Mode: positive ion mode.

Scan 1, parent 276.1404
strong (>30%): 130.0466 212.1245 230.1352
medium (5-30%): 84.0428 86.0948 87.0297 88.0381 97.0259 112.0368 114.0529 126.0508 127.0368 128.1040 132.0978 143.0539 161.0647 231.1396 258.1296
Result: The ion is C12H22NO6+. Likely class: Carboxylic acids and derivatives. Eluted at 0.4 min.
Assigned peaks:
84.0428 C4H6NO+
86.0948 C5H12N+
88.0381 C3H6NO2+
97.0259 C5H5O2+
112.0368 C5H6NO2+
114.0529 C5H8NO2+
127.0368 C6H7O3+
212.1245 C11H18NO3+ (loss of CH2O2 + H2O)
230.1352 C11H20NO4+ (loss of CH2O2)
258.1296 C12H20NO5+ (loss of H2O)
Chance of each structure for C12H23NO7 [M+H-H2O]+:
CC(C)CC(NCC(=O)C(O)C(O)C(O)CO)C(=O)O: 18%
CC(C)CC(NC(C=O)C(O)C(O)C(O)CO)C(=O)O: 16%
other: 66%

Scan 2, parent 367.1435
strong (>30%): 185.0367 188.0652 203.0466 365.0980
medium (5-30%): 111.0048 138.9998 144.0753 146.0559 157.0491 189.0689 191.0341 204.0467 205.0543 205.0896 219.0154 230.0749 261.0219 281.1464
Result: No annotation. Eluted at 0.6 min.

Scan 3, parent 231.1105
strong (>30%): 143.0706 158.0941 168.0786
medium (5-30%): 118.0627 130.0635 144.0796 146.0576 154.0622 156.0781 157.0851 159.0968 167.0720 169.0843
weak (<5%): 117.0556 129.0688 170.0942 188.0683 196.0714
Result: Tetrahydroharman-3-carboxylic acid, C13H14N2O2, [M+H]+, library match (level 2). SMILES CC1NC(C(=O)O)Cc2c1[nH]c1ccccc21 Regioisomers cannot be ruled out by MS2. Eluted at 2.0 min.
Assigned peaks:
118.0627 C8H8N+
130.0635 C9H8N+ indolylmethyl (quinolinium)
144.0796 C10H10N+ (loss of C3H5NO2)
146.0576 C9H8NO+ (loss of C4H7NO)
154.0622 C11H8N+ (loss of C2H7NO2)
156.0781 C11H10N+ (loss of C2H5NO2)
158.0941 C11H12N+ (loss of C2H3NO2)
168.0786 C12H10N+ (loss of CH5NO2)
170.0942 C12H12N+ (loss of CH3NO2)
188.0683 C11H10NO2+ (loss of C2H5N)

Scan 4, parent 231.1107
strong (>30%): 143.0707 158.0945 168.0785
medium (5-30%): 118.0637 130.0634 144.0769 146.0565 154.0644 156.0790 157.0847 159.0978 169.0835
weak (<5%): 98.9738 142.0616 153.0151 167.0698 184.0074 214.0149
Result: [M+H]+ of Tetrahydroharman-3-carboxylic acid (C13H14N2O2); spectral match. CC1NC(C(=O)O)Cc2c1[nH]c1ccccc21. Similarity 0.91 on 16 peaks. Eluted at 2.7 min.
Assigned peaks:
118.0637 C8H8N+
130.0634 C9H8N+ indolylmethyl (quinolinium)
154.0644 C11H8N+ (loss of C2H7NO2)
156.0790 C11H10N+ (loss of C2H5NO2)
158.0945 C11H12N+ (loss of C2H3NO2)
168.0785 C12H10N+ (loss of CH5NO2)

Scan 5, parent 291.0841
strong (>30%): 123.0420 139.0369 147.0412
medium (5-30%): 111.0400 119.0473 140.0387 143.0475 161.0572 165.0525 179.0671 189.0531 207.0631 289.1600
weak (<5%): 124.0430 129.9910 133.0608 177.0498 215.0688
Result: Level 2: epicatechin | C15H14O6 | [M+H]+ | Oc1cc(O)c2c(c1)OC(c1ccc(O)c(O)c1)C(O)C2 Alternative with the same formula: 3`,4,4`,5,7-Pentahydroxyflavan (Oc1cc(O)c2c(c1)OC(c1ccc(O)c(O)c1)CC2O). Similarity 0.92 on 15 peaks. Eluted at 3.1 min.
Assigned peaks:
119.0473 C8H7O+
123.0420 C7H7O2+
139.0369 C7H7O3+
143.0475 C10H7O+
147.0412 C9H7O2+
161.0572 C10H9O2+
165.0525 C9H9O3+
179.0671 C10H11O3+
189.0531 C11H9O3+
207.0631 C11H11O4+ (loss of C4H4O2)

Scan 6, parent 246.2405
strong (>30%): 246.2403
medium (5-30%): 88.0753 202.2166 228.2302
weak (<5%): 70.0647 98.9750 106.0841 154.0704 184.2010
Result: The ion is C14H32NO2+. Eluted at 5.1 min.
Assigned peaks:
228.2302 C14H30NO+ (loss of H2O)
246.2403 C14H32NO2+ (precursor)

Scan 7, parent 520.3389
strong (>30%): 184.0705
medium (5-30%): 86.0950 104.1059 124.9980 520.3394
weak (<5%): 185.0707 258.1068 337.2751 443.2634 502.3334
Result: [M+H]+ of LPC 18:2, C26H50NO7P (rule-based lipid annotation). Double-bond position and branching are not determined. Eluted at 6.8 min.
Assigned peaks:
86.0950 C5H12N+
104.1059 C5H14NO+
124.9980 C2H6O4P+
184.0705 C5H15NO4P+
520.3394 C26H51NO7P+ (precursor)

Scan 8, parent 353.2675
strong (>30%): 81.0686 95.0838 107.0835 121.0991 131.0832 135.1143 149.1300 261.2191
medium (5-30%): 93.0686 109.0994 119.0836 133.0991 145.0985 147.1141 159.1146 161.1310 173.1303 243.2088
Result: Ion C21H37O4+, likely [M+H]+ of C21H36O4; structure open. Eluted at 7.7 min.
Assigned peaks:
81.0686 C6H9+
93.0686 C7H9+
95.0838 C7H11+
107.0835 C8H11+
109.0994 C8H13+
119.0836 C9H11+
121.0991 C9H13+
131.0832 C10H11+
133.0991 C10H13+
135.1143 C10H15+
145.0985 C11H13+
147.1141 C11H15+
149.1300 C11H17+
159.1146 C12H15+
161.1310 C12H17+
173.1303 C13H17+
243.2088 C18H27+
261.2191 C18H29O+ (loss of C3H8O3)

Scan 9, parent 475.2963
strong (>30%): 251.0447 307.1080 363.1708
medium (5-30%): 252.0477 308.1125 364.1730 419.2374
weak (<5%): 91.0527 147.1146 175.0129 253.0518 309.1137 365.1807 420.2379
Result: Ion C28H44O4P+, likely [M+H]+ of C28H43O4P; structure open. Eluted at 8.2 min.
Assigned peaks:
307.1080 C16H20O4P+
363.1708 C20H28O4P+
Chance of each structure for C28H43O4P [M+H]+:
bis(2,4-ditert-butylphenyl) hydrogen phosphate, CC(C)(C)c1ccc(OP(=O)(O)Oc2ccc(C(C)(C)C)cc2C(C)(C)C)c(C(C)(C)C)c1: 30%
bis(2,6-ditert-butylphenyl) hydrogen phosphate, CC(C)(C)c1cccc(C(C)(C)C)c1OP(=O)(O)Oc1c(C(C)(C)C)cccc1C(C)(C)C: 7%
CC(C)(C)CC(C)(C)c1ccc(OP(=O)(O)Oc2ccc(C(C)(C)CC(C)(C)C)cc2)cc1: 4%
bis(3,5-ditert-butylphenyl) hydrogen phosphate, CC(C)(C)c1cc(OP(=O)(O)Oc2cc(C(C)(C)C)cc(C(C)(C)C)c2)cc(C(C)(C)C)c1: 3%
other: 56%

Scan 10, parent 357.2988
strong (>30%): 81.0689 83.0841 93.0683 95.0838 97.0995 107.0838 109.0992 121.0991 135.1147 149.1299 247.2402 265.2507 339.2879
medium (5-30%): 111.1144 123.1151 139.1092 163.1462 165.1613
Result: C21H40O4, seen as [M+H]+: MG 18:1. The chain is known only by its carbons and double bonds. Eluted at 8.6 min.
Assigned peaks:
81.0689 C6H9+
83.0841 C6H11+
93.0683 C7H9+
95.0838 C7H11+
97.0995 C7H13+
107.0838 C8H11+
109.0992 C8H13+
111.1144 C8H15+
121.0991 C9H13+
123.1151 C9H15+
135.1147 C10H15+
139.1092 C9H15O+
149.1299 C11H17+
163.1462 C12H19+
165.1613 C12H21+
247.2402 C18H31+
265.2507 C18H33O+ (loss of C3H8O3)
339.2879 C21H39O3+ (loss of H2O)

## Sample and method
Source given for the study: food metagenome
Mass spectrometer: maXis
Setting: solid material, frozen
Method: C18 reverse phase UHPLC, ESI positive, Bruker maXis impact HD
Food category: food_source_plant
Material: Jelly_all_flavors
Extract: ethanol-water (19:1)
Title: GFOP - Food - Beverage - Data set 1
